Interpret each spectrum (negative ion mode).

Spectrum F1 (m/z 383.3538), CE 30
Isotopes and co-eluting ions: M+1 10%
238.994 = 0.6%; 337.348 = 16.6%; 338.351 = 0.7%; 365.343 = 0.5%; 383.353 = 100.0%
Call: Ion formula C24H47O3-; adduct and structure open. Class: Fatty Acyls. Retention time: 1060 s.
Fragment ions: 337.348: C23H45O- (CH2O2 lost); 383.353: precursor

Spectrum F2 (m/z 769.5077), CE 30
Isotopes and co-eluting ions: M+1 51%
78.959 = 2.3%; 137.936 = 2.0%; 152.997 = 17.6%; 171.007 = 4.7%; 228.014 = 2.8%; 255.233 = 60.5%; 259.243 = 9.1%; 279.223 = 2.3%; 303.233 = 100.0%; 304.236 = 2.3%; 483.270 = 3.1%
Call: C42H74O10P-; most likely C42H75O10P as [M-H]-. No structure assigned. Retention time: 1063 s.
Fragment ions: 152.997: C3H6O5P-; 171.007: C3H8O6P-; 255.233: C16H31O2-; 259.243: C19H31-; 303.233: C20H31O2-

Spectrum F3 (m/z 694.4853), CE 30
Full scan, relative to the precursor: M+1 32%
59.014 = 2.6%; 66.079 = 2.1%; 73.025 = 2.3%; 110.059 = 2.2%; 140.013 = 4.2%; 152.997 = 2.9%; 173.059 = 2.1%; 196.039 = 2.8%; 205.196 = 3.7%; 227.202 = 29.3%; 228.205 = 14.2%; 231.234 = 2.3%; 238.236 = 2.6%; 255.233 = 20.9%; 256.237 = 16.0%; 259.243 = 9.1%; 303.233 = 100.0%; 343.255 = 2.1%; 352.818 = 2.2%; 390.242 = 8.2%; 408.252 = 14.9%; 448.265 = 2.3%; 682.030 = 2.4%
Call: Level 3: related to PE 36:4, with -C2H4O (-44.0262 Da). Ion C39H69NO7P-, neutral C39H70NO7P. The scaffold is a hypothesis. Retention time: 1067 s.
Fragment ions: 140.013: C2H7NO4P-; 196.039: C5H11NO5P-; 205.196: C15H25-; 255.233: C16H31O2-; 259.243: C19H31-; 303.233: C20H31O2-; 390.242: C19H37NO5P-; 408.252: C19H39NO6P-

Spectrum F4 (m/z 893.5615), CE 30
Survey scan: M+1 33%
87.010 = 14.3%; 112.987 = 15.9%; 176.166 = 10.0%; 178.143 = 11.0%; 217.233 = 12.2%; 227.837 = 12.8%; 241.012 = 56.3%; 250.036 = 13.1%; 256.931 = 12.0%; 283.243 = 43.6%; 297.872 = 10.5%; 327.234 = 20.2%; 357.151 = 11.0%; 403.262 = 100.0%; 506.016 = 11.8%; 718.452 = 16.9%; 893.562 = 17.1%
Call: No confident match or formula. Retention time: 1067 s.

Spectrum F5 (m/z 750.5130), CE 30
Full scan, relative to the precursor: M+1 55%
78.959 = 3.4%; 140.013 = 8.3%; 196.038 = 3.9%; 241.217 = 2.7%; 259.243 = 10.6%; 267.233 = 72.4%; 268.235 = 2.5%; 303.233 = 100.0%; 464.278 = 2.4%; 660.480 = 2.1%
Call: C42H73NO8P-; most likely C42H74NO8P as [M-H]-. No structure assigned. Class: Glycerophospholipids. Retention time: 1070 s.
Fragment ions: 140.013: C2H7NO4P-; 259.243: C19H31-; 267.233: C17H31O2-; 303.233: C20H31O2-

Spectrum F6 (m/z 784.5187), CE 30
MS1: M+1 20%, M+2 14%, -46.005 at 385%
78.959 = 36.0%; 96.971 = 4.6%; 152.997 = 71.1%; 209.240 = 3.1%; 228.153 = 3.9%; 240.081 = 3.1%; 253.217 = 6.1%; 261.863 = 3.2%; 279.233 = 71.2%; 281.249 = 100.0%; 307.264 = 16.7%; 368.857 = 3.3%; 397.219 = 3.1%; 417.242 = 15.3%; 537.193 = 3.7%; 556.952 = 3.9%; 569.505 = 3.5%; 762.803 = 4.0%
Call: Ion formula C42H75NO10P-; adduct and structure open. Retention time: 1071 s.
Fragment ions: 78.959: O3P-; 152.997: C3H6O5P-; 253.217: C16H29O2-; 279.233: C18H31O2-; 281.249: C18H33O2-; 307.264: C20H35O2-; 417.242: C21H38O6P-

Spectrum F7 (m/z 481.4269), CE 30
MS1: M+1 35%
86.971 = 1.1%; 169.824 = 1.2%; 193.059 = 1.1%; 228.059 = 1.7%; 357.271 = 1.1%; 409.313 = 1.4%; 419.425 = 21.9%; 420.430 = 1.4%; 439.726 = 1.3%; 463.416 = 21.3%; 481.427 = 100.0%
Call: C30H57O4-; most likely C30H58O4 as [M-H]-. No structure assigned. Class: Fatty Acyls. Retention time: 1071 s.
Fragment ions: 419.425: C29H55O- (CH2O3 lost); 463.416: C30H55O3- (H2O lost); 481.427: precursor

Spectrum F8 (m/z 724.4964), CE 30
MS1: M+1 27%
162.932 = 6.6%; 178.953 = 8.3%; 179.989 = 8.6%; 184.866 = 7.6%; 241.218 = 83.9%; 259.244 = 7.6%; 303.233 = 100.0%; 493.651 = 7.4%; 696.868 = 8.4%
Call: C40H71NO8P-; most likely C40H72NO8P as [M-H]-. No structure assigned. Retention time: 1071 s.
Fragment ions: 241.218: C15H29O2-; 259.244: C19H31-; 303.233: C20H31O2-

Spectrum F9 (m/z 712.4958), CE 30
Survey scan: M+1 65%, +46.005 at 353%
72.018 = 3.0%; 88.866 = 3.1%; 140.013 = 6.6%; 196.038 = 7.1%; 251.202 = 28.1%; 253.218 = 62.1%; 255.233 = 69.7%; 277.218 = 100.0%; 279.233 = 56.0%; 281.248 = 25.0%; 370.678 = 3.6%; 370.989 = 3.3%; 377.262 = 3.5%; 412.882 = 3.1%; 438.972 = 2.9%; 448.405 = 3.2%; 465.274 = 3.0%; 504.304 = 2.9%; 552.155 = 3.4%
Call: Level 3: PE 34:3 | C39H72NO8P | [M-H]-. Sum composition; the individual chains are not resolved. Retention time: 1076 s.
Fragment ions: 196.038: C5H11NO5P-; 251.202: C16H27O2-; 253.218: C16H29O2-; 255.233: C16H31O2-; 277.218: C18H29O2-; 279.233: C18H31O2-; 281.248: C18H33O2-

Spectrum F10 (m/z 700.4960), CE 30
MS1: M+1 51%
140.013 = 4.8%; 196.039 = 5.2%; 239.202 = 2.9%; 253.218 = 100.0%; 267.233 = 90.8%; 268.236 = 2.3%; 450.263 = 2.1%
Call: Level 3: PE 16:1_17:1 | C38H72NO8P | [M-H]-. Retention time: 1078 s.
Fragment ions: 140.013: C2H7NO4P-; 196.039: C5H11NO5P-; 253.218: C16H29O2-; 267.233: C17H31O2-

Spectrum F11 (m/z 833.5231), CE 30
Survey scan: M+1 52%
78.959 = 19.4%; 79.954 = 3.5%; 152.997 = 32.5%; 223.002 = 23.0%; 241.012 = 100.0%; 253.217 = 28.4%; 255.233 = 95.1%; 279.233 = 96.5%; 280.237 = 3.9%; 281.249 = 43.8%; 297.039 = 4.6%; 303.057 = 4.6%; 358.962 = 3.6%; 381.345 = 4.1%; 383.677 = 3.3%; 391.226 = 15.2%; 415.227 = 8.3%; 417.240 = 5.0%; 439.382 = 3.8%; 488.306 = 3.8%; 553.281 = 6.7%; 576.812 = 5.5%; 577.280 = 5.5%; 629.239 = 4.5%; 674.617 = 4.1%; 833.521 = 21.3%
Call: [M-H]- of PI 16:0_18:2, C43H79O13P (rule-based lipid annotation). Retention time: 1082 s.
Fragment ions: 78.959: O3P-; 152.997: C3H6O5P-; 223.002: C6H8O7P-; 241.012: C6H10O8P-; 253.217: C16H29O2-; 255.233: C16H31O2-; 279.233: C18H31O2-; 281.249: C18H33O2-; 297.039: C9H14O9P-; 391.226: C19H36O6P-; 417.240: C21H38O6P-; 553.281: C25H46O11P-; 577.280: C27H46O11P-; 833.521: precursor

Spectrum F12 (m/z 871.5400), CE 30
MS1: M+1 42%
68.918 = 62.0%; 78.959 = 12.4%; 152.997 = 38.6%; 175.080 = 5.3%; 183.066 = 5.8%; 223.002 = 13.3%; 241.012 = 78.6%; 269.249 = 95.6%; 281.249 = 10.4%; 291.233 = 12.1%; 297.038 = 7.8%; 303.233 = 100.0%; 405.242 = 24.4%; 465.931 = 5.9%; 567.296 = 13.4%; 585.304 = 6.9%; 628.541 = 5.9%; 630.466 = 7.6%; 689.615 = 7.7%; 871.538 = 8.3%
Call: C46H80O13P-; most likely C46H81O13P as [M-H]-. No structure assigned. Class: Glycerophospholipids. Retention time: 1082 s.
Fragment ions: 78.959: O3P-; 152.997: C3H6O5P-; 183.066: C9H11O4-; 223.002: C6H8O7P-; 241.012: C6H10O8P-; 269.249: C17H33O2-; 281.249: C18H33O2-; 291.233: C19H31O2-; 297.038: C9H14O9P-; 303.233: C20H31O2-; 567.296: C26H48O11P-; 585.304: C26H50O12P-; 871.538: precursor

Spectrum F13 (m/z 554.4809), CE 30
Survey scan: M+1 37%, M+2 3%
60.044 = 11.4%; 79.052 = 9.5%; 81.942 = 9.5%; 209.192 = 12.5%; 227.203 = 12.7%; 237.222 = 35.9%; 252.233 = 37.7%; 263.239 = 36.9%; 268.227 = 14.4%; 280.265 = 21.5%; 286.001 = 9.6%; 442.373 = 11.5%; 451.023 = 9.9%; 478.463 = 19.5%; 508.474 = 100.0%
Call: Ion formula C33H64NO5-; adduct and structure open. Class: Sphingolipids. Retention time: 1082 s.
Fragment ions: 209.192: C14H25O-; 237.222: C16H29O-; 252.233: C16H30NO-; 263.239: C18H31O-; 280.265: C18H34NO-; 478.463: C31H60NO2- (C2H4O3 lost); 508.474: C32H62NO3- (CH2O2 lost)

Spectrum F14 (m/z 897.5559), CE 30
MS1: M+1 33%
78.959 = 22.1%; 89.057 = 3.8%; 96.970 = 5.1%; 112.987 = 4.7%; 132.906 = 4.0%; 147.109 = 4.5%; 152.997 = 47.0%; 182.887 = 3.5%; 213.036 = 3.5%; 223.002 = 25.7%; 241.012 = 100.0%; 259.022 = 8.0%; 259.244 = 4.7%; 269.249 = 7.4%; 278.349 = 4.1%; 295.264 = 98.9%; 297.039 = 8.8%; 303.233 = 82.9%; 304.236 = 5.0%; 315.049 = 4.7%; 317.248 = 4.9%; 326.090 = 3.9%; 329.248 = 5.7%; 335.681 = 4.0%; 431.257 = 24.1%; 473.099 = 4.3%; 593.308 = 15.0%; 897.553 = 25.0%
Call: C48H82O13P-; most likely C48H83O13P as [M-H]-. No structure assigned. Class: Glycerophospholipids. Retention time: 1082 s.
Fragment ions: 78.959: O3P-; 96.970: H2O4P-; 152.997: C3H6O5P-; 223.002: C6H8O7P-; 241.012: C6H10O8P-; 259.022: C6H12O9P-; 259.244: C19H31-; 269.249: C17H33O2-; 295.264: C19H35O2-; 297.039: C9H14O9P-; 303.233: C20H31O2-; 315.049: C9H16O10P-; 317.248: C21H33O2-; 329.248: C22H33O2-; 431.257: C22H40O6P-; 593.308: C28H50O11P-; 897.553: precursor

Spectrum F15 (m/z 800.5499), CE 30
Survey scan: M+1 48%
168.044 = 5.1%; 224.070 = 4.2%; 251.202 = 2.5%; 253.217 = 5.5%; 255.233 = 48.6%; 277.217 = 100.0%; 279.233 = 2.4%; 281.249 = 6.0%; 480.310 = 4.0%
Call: C43H79NO10P-; most likely C42H78NO8P as [M+HCOO]-. No structure assigned. Retention time: 1085 s.
Fragment ions: 168.044: C4H11NO4P-; 224.070: C7H15NO5P-; 253.217: C16H29O2-; 255.233: C16H31O2-; 277.217: C18H29O2-; 281.249: C18H33O2-; 480.310: C23H47NO7P-

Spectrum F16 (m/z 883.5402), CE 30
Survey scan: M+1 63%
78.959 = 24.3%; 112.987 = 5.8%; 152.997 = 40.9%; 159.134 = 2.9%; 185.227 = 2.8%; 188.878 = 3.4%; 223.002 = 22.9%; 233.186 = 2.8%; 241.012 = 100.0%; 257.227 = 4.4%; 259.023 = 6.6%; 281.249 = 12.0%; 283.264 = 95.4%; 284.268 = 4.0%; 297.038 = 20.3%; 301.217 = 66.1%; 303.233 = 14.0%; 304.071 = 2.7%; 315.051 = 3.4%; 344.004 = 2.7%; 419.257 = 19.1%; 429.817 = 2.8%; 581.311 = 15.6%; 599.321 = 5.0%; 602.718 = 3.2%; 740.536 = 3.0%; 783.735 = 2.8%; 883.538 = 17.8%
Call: [M-H]- of PI 38:5, C47H81O13P. Retention time: 1085 s.
Fragment ions: 78.959: O3P-; 152.997: C3H6O5P-; 223.002: C6H8O7P-; 241.012: C6H10O8P-; 257.227: C19H29-; 259.023: C6H12O9P-; 281.249: C18H33O2-; 283.264: C18H35O2-; 297.038: C9H14O9P-; 301.217: C20H29O2-; 303.233: C20H31O2-; 419.257: C21H40O6P-; 581.311: C27H50O11P-; 599.321: C27H52O12P-; 883.538: precursor

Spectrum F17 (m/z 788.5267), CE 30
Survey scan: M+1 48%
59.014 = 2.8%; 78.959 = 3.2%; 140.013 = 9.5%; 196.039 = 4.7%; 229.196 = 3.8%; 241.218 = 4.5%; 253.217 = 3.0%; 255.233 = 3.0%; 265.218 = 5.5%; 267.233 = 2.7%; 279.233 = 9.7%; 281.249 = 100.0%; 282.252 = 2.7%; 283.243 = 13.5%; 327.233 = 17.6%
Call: Level 3: PE 18:1_22:6 | C45H76NO8P | [M-H]-. Double-bond positions are not determined. Retention time: 1085 s.
Fragment ions: 140.013: C2H7NO4P-; 196.039: C5H11NO5P-; 241.218: C15H29O2-; 265.218: C17H29O2-; 279.233: C18H31O2-; 281.249: C18H33O2-; 283.243: C21H31-; 327.233: C22H31O2-

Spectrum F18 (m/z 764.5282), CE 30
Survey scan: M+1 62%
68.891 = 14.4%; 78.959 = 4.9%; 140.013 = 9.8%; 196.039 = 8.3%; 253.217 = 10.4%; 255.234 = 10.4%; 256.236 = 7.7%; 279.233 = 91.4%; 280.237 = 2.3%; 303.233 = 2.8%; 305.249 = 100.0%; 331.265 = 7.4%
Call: C43H75NO8P-; most likely C43H76NO8P as [M-H]-. No structure assigned. Retention time: 1085 s.
Fragment ions: 78.959: O3P-; 140.013: C2H7NO4P-; 196.039: C5H11NO5P-; 253.217: C16H29O2-; 255.234: C16H31O2-; 279.233: C18H31O2-; 305.249: C20H33O2-; 331.265: C22H35O2-

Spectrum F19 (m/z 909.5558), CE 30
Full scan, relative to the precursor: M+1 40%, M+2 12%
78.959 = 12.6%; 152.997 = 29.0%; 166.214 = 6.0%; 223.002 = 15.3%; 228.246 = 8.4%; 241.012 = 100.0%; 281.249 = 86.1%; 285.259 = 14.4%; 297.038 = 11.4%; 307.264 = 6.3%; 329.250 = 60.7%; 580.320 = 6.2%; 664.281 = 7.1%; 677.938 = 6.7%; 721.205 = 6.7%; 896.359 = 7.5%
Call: C49H82O13P-; most likely C49H83O13P as [M-H]-. No structure assigned. Retention time: 1086 s.
Fragment ions: 78.959: O3P-; 152.997: C3H6O5P-; 223.002: C6H8O7P-; 241.012: C6H10O8P-; 281.249: C18H33O2-; 285.259: C21H33-; 297.038: C9H14O9P-; 307.264: C20H35O2-; 329.250: C22H33O2-

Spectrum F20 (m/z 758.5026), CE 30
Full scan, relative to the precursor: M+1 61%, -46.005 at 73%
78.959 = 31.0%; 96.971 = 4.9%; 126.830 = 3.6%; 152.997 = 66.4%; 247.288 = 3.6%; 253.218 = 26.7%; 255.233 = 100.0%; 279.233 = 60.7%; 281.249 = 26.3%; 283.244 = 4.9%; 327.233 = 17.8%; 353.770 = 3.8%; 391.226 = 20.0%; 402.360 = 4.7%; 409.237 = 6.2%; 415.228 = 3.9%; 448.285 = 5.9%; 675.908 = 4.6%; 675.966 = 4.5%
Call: Ion formula C40H73NO10P-; adduct and structure open. Retention time: 1088 s.
Fragment ions: 78.959: O3P-; 152.997: C3H6O5P-; 253.218: C16H29O2-; 255.233: C16H31O2-; 279.233: C18H31O2-; 281.249: C18H33O2-; 283.244: C21H31-; 327.233: C22H31O2-; 391.226: C19H36O6P-; 402.360: C23H48NO4-; 448.285: C22H43NO6P-

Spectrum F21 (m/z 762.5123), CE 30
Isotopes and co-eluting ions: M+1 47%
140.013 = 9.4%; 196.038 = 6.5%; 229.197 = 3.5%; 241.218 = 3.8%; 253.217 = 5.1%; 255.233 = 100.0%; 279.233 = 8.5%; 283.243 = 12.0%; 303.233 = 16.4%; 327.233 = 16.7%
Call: [M-H]- of PE 38:6, C43H74NO8P (rule-based lipid annotation). Retention time: 1089 s.
Fragment ions: 140.013: C2H7NO4P-; 196.038: C5H11NO5P-; 253.217: C16H29O2-; 255.233: C16H31O2-; 279.233: C18H31O2-; 283.243: C21H31-; 303.233: C20H31O2-; 327.233: C22H31O2-

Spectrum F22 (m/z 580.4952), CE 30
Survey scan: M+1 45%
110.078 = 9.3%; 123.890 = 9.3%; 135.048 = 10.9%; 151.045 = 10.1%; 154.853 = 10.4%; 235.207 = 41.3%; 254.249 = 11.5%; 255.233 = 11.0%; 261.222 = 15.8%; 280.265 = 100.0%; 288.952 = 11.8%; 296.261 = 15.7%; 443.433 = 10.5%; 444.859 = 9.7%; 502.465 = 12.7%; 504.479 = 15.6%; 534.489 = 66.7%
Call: Ion formula C35H66NO5-; adduct and structure open. Class: Fatty Acyls. Retention time: 1089 s.
Fragment ions: 235.207: C16H27O-; 254.249: C16H32NO-; 255.233: C16H31O2-; 261.222: C18H29O-; 280.265: C18H34NO-; 296.261: C18H34NO2-; 502.465: C33H60NO2- (C2H6O3 lost); 504.479: C33H62NO2- (C2H4O3 lost); 534.489: C34H64NO3- (CH2O2 lost)

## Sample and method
Species: Homo sapiens
Mass spectrometer: Thermo Q Exactive Orbitrap
Extract: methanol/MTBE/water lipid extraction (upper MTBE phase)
Material: pancreatic cancer cells
Strain: MiaPaCa-2
Run details: chromatography: Reversed phase; Cadenza CD-C18 HPLC column (3.0 μm) 2.0 mm i.d. x 150 mm length (Imtakt, CD025)
Title: The effects of cystine limitation stress adaptation (CLSA) to lipidomics changes in pancreatic cancer cells
